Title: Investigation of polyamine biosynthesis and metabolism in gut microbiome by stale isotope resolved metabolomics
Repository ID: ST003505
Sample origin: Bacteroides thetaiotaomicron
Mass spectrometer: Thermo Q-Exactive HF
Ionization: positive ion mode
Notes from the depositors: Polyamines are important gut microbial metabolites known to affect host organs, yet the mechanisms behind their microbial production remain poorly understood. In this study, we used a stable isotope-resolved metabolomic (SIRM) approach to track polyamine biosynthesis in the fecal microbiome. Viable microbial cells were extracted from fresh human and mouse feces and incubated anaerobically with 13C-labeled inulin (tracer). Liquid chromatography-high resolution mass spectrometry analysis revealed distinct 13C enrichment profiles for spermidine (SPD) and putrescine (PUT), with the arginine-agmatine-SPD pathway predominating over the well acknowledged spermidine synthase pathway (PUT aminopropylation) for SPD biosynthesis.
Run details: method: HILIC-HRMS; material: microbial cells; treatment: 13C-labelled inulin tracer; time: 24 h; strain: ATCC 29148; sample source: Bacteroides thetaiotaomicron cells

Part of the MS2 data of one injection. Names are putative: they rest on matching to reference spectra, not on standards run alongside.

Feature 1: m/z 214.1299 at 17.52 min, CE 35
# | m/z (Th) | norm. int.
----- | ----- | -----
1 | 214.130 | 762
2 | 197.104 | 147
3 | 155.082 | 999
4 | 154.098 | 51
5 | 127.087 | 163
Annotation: Likely formula C8H15N5O2 ([M+H]+, ion C8H16N5O2+). Likely class: Carboxylic acids and derivatives.
Ranked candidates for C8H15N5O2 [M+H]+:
  2-[3-[(2S)-3,6-dioxopiperazin-2-yl]propyl]guanidine, NC(N)=NCCCC1NC(=O)CNC1=O, p=0.46
  not listed, p=0.54
Peaks:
  214.130 = C8H16N5O2+ precursor
  197.104 = C8H13N4O2+ (loss of NH3)
  155.082 = C7H11N2O2+ (loss of CH5N3)
  154.098 = C7H12N3O+ (loss of CH4N2O)
  127.087 = C6H11N2O+ (loss of C2H5N3O)

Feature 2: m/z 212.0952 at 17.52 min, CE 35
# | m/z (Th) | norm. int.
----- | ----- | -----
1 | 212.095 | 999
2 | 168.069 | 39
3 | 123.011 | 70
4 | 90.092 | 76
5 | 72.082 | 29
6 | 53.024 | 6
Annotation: Ion formula C7H18NO4S+; adduct and structure open. Likely class: Organic sulfonic acids and derivatives.
Peaks:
  212.095 = C7H18NO4S+ precursor
  168.069 = C5H14NO3S+ (loss of C2H4O)
  123.011 = C3H7O3S+ (loss of C4H11NO)
  90.092 = C4H12NO+
  72.082 = C4H10N+

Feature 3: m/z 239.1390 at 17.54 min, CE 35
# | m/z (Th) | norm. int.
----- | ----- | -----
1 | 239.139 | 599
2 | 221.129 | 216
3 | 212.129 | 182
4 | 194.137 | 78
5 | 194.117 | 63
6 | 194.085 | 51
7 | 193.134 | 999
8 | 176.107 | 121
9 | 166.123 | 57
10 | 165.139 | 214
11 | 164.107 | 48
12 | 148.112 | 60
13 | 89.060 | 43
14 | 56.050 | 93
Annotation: Ion formula C12H19N2O3+; adduct and structure open. Likely class: Carboxylic acids and derivatives.
Peaks:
  239.139 = C12H19N2O3+ precursor
  221.129 = C12H17N2O2+ (loss of H2O)
  212.129 = C11H18NO3+ (loss of HCN)
  194.117 = C11H16NO2+ (loss of CH3NO)
  193.134 = C11H17N2O+ (loss of CH2O2)
  176.107 = C11H14NO+ (loss of CH5NO2)
  166.123 = C10H16NO+ (loss of C2H3NO2)
  165.139 = C10H17N2+ (loss of C2H2O3)
  164.107 = C10H14NO+ (loss of C2H5NO2)
  148.112 = C10H14N+ (loss of C2H5NO3)
  56.050 = C3H6N+

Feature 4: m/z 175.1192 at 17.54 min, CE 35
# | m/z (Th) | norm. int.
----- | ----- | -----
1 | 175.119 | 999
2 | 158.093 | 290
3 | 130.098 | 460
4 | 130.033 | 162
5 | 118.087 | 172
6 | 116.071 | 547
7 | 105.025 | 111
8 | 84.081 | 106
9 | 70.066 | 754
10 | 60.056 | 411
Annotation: [M+H]+ of Arginine (C6H14N4O2); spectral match. N=C(N)NCCCC(N)C(=O)O. (Carboxylic acids and derivatives).
Peaks:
  175.119 = C6H15N4O2+ precursor
  158.093 = C6H12N3O2+ (loss of NH3)
  130.098 = C5H12N3O+ (loss of CH3NO)
  116.071 = C5H10NO2+ from *CCCC(N)C(=O)O
  70.066 = C4H8N+

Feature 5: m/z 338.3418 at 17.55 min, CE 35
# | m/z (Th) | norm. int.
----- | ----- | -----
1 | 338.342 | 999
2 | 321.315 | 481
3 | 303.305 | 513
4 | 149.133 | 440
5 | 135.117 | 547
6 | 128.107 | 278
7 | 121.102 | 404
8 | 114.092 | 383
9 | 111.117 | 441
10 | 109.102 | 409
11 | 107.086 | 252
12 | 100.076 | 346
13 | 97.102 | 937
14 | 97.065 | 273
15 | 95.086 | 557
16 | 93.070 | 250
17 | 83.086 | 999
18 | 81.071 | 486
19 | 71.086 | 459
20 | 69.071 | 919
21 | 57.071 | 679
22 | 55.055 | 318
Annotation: Ion formula C22H44NO+; adduct and structure open. Likely class: Fatty Acyls.
Peaks:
  338.342 = C22H44NO+ precursor
  321.315 = C22H41O+ (loss of NH3)
  303.305 = C22H39+ (loss of H2O + NH3)
  149.133 = C11H17+
  135.117 = C10H15+
  128.107 = C7H14NO+
  121.102 = C9H13+
  114.092 = C6H12NO+
  111.117 = C8H15+
  109.102 = C8H13+
  107.086 = C8H11+
  100.076 = C5H10NO+
  97.102 = C7H13+
  97.065 = C6H9O+
  95.086 = C7H11+
  93.070 = C7H9+
  83.086 = C6H11+
  81.071 = C6H9+
  71.086 = C5H11+
  69.071 = C5H9+
  57.071 = C4H9+
  55.055 = C4H7+

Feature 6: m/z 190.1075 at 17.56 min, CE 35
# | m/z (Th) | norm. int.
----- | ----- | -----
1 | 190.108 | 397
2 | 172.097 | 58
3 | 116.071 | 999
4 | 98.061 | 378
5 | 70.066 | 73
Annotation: Ion formula C8H16NO4+; adduct and structure open. Likely class: Carboxylic acids and derivatives.
Peaks:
  190.108 = C8H16NO4+ precursor
  172.097 = C8H14NO3+ (loss of H2O)
  116.071 = C5H10NO2+ (loss of C3H6O2)
  98.061 = C5H8NO+ (loss of C3H8O3)
  70.066 = C4H8N+

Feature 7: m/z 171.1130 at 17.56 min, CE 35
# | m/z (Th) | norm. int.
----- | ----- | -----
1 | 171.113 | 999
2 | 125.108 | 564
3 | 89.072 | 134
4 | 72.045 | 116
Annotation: Ion formula C8H15N2O2+; adduct and structure open.
Peaks:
  171.113 = C8H15N2O2+ precursor
  125.108 = C7H13N2+ (loss of CH2O2)
  89.072 = C3H9N2O+ (loss of C5H6O)
  72.045 = C3H6NO+ (loss of C5H9NO)

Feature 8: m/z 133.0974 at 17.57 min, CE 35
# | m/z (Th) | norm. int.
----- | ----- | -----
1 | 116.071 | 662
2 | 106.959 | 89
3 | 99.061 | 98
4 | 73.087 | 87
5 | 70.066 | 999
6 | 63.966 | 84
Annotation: Ion formula C5H13N2O2+; adduct and structure open.
Peaks:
  116.071 = C5H10NO2+ (loss of NH3)
  70.066 = C4H8N+ (loss of CH5NO2)

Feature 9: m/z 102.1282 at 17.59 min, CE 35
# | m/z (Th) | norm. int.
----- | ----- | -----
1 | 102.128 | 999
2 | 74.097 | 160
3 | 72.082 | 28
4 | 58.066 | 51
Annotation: Likely formula C6H15N ([M+H]+, ion C6H16N+). Likely class: Organonitrogen compounds.
Ranked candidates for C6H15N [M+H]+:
  Triethylamine, CCN(CC)CC, p=0.45
  not listed, p=0.55
Peaks:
  102.128 = C6H16N+ precursor
  74.097 = C4H12N+ (loss of C2H4)
  72.082 = C4H10N+ (loss of C2H6)
  58.066 = C3H8N+ (loss of C3H8)

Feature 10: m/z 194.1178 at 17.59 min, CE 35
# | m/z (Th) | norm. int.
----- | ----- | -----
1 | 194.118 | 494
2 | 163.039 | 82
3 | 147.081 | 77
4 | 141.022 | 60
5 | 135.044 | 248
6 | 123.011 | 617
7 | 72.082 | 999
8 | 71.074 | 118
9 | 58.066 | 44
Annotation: Ion formula C11H16NO2+; adduct and structure open.
Peaks:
  194.118 = C11H16NO2+ precursor
  147.081 = C10H11O+ (loss of CH5NO)
  135.044 = C8H7O2+ (loss of C3H9N)
  72.082 = C4H10N+
  58.066 = C3H8N+

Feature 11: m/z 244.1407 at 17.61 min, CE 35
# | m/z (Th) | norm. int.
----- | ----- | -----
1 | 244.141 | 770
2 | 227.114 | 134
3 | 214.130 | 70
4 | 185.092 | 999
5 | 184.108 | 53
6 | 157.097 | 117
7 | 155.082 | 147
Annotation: Likely formula C9H17N5O3 ([M+H]+, ion C9H18N5O3+). Likely class: Carboxylic acids and derivatives.
Ranked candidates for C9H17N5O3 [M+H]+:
  N=C(N)NCCCC1NC(=O)C(CO)NC1=O (in silico), p=0.11
  not listed, p=0.89
Peaks:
  244.141 = C9H18N5O3+ precursor
  227.114 = C9H15N4O3+ (loss of NH3)
  214.130 = C8H16N5O2+ (loss of CH2O)
  185.092 = C8H13N2O3+ (loss of CH5N3)
  184.108 = C8H14N3O2+ (loss of CH4N2O)
  157.097 = C7H13N2O2+ (loss of C2H5N3O)
  155.082 = C7H11N2O2+ (loss of C2H7N3O)

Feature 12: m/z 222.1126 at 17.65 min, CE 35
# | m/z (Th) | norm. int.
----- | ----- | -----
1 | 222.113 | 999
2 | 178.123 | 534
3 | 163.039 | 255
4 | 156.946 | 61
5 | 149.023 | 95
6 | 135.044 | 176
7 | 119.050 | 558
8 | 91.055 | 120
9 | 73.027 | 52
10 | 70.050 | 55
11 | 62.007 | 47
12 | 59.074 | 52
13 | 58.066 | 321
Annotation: Ion formula C12H16NO3+; adduct and structure open.
Ranked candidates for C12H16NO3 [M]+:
  C[N+](C)(C)CC(=O)c1ccc(C(=O)O)cc1 (in silico), p=0.09
  C[N+](C)(C)C(C(=O)O)C(=O)c1ccccc1 (in silico), p=0.07
  not listed, p=0.84
Peaks:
  222.113 = C12H16NO3+ precursor
  178.123 = C11H16NO+ (loss of CO2)
  163.039 = C9H7O3+ (loss of C3H9N)
  149.023 = C8H5O3+ (loss of C4H11N)
  135.044 = C8H7O2+ (loss of C4H9NO)
  119.050 = C8H7O+
  91.055 = C7H7+
  58.066 = C3H8N+

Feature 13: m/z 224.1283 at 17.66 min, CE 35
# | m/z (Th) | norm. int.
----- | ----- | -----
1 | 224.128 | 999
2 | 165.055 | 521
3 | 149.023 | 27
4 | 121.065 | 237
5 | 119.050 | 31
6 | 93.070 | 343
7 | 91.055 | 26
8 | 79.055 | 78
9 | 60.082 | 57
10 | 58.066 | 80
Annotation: Ion formula C12H18NO3+; adduct and structure open.
Ranked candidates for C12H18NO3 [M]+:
  tyrosine betaine, C[N+](C)(C)C(Cc1ccc(O)cc1)C(=O)O, p=0.10
  C[N+](C)(C)CC(OC(=O)O)c1ccccc1 (in silico), p=0.05
  not listed, p=0.85
Peaks:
  224.128 = C12H18NO3+ precursor
  165.055 = C9H9O3+ (loss of C3H9N)
  121.065 = C8H9O+
  119.050 = C8H7O+
  93.070 = C7H9+
  91.055 = C7H7+
  79.055 = C6H7+
  60.082 = C3H10N+
  58.066 = C3H8N+

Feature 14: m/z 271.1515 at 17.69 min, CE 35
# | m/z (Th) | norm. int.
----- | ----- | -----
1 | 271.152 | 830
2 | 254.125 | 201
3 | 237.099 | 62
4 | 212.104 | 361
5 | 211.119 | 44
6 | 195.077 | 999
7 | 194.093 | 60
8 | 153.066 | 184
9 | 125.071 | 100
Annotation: Likely formula C10H18N6O3 ([M+H]+, ion C10H19N6O3+). Likely class: Carboxylic acids and derivatives.
Ranked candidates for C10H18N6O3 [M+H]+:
  N=C(N)NCCCC1NC(=O)C(CC(N)=O)NC1=O (in silico), p=0.13
  not listed, p=0.87
Peaks:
  271.152 = C10H19N6O3+ precursor
  254.125 = C10H16N5O3+ (loss of NH3)
  212.104 = C9H14N3O3+ (loss of CH5N3)
  211.119 = C9H15N4O2+ (loss of CH4N2O)
  194.093 = C9H12N3O2+ (loss of CH7N3O)
  153.066 = C7H9N2O2+
  125.071 = C6H9N2O+

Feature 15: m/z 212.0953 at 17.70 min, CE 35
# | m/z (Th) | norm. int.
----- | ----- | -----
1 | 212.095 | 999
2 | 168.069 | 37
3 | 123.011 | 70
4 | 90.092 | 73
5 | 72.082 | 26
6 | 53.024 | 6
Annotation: Ion formula C7H18NO4S+; adduct and structure open. Likely class: Organic sulfonic acids and derivatives.
Peaks:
  212.095 = C7H18NO4S+ precursor
  168.069 = C5H14NO3S+ (loss of C2H4O)
  123.011 = C3H7O3S+ (loss of C4H11NO)
  90.092 = C4H12NO+
  72.082 = C4H10N+

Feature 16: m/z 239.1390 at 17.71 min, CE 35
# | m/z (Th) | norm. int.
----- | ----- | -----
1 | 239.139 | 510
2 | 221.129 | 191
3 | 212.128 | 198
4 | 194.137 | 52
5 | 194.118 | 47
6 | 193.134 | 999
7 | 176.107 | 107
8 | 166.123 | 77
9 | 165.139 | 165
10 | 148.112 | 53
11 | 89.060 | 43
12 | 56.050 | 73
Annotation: Ion formula C12H19N2O3+; adduct and structure open. Likely class: Carboxylic acids and derivatives.
Peaks:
  239.139 = C12H19N2O3+ precursor
  221.129 = C12H17N2O2+ (loss of H2O)
  212.128 = C11H18NO3+ (loss of HCN)
  194.118 = C11H16NO2+ (loss of CH3NO)
  193.134 = C11H17N2O+ (loss of CH2O2)
  176.107 = C11H14NO+ (loss of CH5NO2)
  166.123 = C10H16NO+ (loss of C2H3NO2)
  165.139 = C10H17N2+ (loss of C2H2O3)
  148.112 = C10H14N+ (loss of C2H5NO3)
  56.050 = C3H6N+

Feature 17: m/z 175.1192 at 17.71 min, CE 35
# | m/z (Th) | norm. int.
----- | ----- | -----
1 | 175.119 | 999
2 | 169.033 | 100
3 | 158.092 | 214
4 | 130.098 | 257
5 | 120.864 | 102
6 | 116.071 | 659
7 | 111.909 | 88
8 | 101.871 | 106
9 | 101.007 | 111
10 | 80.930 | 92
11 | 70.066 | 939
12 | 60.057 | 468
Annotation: Arginine, C6H14N4O2, [M+H]+, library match (level 2). SMILES N=C(N)NCCCC(N)C(=O)O. Belongs to Organic acids and derivatives > Carboxylic acids and derivatives.
Peaks:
  175.119 = C6H15N4O2+ precursor
  158.092 = C6H12N3O2+ (loss of NH3)
  130.098 = C5H12N3O+ (loss of CH3NO)
  116.071 = C5H10NO2+ from *CCCC(N)C(=O)O
  70.066 = C4H8N+

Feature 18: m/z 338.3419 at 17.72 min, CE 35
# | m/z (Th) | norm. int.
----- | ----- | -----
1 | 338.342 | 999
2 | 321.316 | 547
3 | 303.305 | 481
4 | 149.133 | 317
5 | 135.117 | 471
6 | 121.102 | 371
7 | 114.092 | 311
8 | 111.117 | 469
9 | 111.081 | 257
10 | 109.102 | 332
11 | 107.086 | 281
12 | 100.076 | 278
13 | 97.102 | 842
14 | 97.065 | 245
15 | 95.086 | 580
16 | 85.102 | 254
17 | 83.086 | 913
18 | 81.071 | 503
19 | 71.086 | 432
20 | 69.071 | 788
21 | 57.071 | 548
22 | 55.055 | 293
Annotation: Ion formula C22H44NO+; adduct and structure open. Likely class: Fatty Acyls.
Peaks:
  338.342 = C22H44NO+ precursor
  321.316 = C22H41O+ (loss of NH3)
  303.305 = C22H39+ (loss of H2O + NH3)
  149.133 = C11H17+
  135.117 = C10H15+
  121.102 = C9H13+
  114.092 = C6H12NO+
  111.117 = C8H15+
  111.081 = C7H11O+
  109.102 = C8H13+
  107.086 = C8H11+
  100.076 = C5H10NO+
  97.102 = C7H13+
  97.065 = C6H9O+
  95.086 = C7H11+
  85.102 = C6H13+
  83.086 = C6H11+
  81.071 = C6H9+
  71.086 = C5H11+
  69.071 = C5H9+
  57.071 = C4H9+
  55.055 = C4H7+

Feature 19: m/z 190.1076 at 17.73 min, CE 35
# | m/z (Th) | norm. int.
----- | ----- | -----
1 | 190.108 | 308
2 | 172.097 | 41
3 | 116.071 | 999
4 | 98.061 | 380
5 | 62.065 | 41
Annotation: Ion formula C8H16NO4+; adduct and structure open. Likely class: Carboxylic acids and derivatives.
Peaks:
  190.108 = C8H16NO4+ precursor
  172.097 = C8H14NO3+ (loss of H2O)
  116.071 = C5H10NO2+ (loss of C3H6O2)
  98.061 = C5H8NO+ (loss of C3H8O3)

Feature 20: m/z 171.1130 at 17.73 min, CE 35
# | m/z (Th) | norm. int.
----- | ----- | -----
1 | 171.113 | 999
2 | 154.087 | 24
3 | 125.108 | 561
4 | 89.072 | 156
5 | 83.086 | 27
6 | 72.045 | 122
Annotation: Likely formula C8H14N2O2 ([M+H]+, ion C8H15N2O2+). Likely class: Carboxylic acids and derivatives.
Peaks:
  171.113 = C8H15N2O2+ precursor
  154.087 = C8H12NO2+ (loss of NH3)
  125.108 = C7H13N2+ (loss of CH2O2)
  89.072 = C3H9N2O+ (loss of C5H6O)
  83.086 = C6H11+ (loss of C2H4N2O2)
  72.045 = C3H6NO+ (loss of C5H9NO)

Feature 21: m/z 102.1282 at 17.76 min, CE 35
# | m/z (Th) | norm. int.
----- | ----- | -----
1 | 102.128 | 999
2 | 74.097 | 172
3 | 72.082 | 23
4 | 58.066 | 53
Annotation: Likely formula C6H15N ([M+H]+, ion C6H16N+). Likely class: Organonitrogen compounds.
Ranked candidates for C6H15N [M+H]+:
  Triethylamine, CCN(CC)CC, p=0.45
  not listed, p=0.55
Peaks:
  102.128 = C6H16N+ precursor
  74.097 = C4H12N+ (loss of C2H4)
  72.082 = C4H10N+ (loss of C2H6)
  58.066 = C3H8N+ (loss of C3H8)

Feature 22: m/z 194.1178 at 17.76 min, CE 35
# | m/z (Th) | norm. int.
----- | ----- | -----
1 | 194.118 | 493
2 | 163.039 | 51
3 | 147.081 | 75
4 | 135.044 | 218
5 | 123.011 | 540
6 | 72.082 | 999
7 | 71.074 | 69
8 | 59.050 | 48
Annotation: Ion formula C11H16NO2+; adduct and structure open.
Peaks:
  194.118 = C11H16NO2+ precursor
  147.081 = C10H11O+ (loss of CH5NO)
  135.044 = C8H7O2+ (loss of C3H9N)
  72.082 = C4H10N+
  59.050 = C3H7O+

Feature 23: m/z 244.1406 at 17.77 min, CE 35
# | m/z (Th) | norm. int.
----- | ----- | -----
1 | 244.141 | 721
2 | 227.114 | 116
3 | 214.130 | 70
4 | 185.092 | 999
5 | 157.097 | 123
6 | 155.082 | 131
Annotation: Likely formula C9H17N5O3 ([M+H]+, ion C9H18N5O3+). Likely class: Carboxylic acids and derivatives.
Ranked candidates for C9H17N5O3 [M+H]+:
  N=C(N)NCCCC1NC(=O)C(CO)NC1=O (in silico), p=0.11
  not listed, p=0.89
Peaks:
  244.141 = C9H18N5O3+ precursor
  227.114 = C9H15N4O3+ (loss of NH3)
  214.130 = C8H16N5O2+ (loss of CH2O)
  185.092 = C8H13N2O3+ (loss of CH5N3)
  157.097 = C7H13N2O2+ (loss of C2H5N3O)
  155.082 = C7H11N2O2+ (loss of C2H7N3O)

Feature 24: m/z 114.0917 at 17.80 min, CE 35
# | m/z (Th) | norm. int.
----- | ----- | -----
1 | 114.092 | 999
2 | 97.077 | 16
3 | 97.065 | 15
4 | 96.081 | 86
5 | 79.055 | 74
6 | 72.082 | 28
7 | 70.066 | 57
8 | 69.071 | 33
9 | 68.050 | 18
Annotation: Ion formula C6H12NO+; adduct and structure open.
Peaks:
  114.092 = C6H12NO+ precursor
  97.065 = C6H9O+ (loss of NH3)
  96.081 = C6H10N+ (loss of H2O)
  79.055 = C6H7+ (loss of H2O + NH3)
  72.082 = C4H10N+ (loss of C2H2O)
  70.066 = C4H8N+ (loss of C2H4O)
  69.071 = C5H9+ (loss of CH3NO)
  68.050 = C4H6N+ (loss of C2H6O)

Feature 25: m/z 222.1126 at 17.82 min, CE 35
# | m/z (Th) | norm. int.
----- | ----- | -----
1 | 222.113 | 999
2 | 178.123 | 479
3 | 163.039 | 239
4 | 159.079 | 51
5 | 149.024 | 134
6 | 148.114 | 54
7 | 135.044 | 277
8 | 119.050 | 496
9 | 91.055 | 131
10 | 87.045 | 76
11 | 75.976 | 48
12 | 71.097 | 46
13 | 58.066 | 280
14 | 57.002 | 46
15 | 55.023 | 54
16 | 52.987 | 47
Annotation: Ion formula C12H16NO3+; adduct and structure open.
Ranked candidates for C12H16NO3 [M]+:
  C[N+](C)(C)CC(=O)c1ccc(C(=O)O)cc1 (in silico), p=0.09
  C[N+](C)(C)C(C(=O)O)C(=O)c1ccccc1 (in silico), p=0.07
  not listed, p=0.84
Peaks:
  222.113 = C12H16NO3+ precursor
  178.123 = C11H16NO+ (loss of CO2)
  163.039 = C9H7O3+ (loss of C3H9N)
  149.024 = C8H5O3+ (loss of C4H11N)
  148.114 = C10H14N+ (loss of C2H2O3)
  135.044 = C8H7O2+ (loss of C4H9NO)
  119.050 = C8H7O+
  91.055 = C7H7+
  87.045 = C4H7O2+
  58.066 = C3H8N+
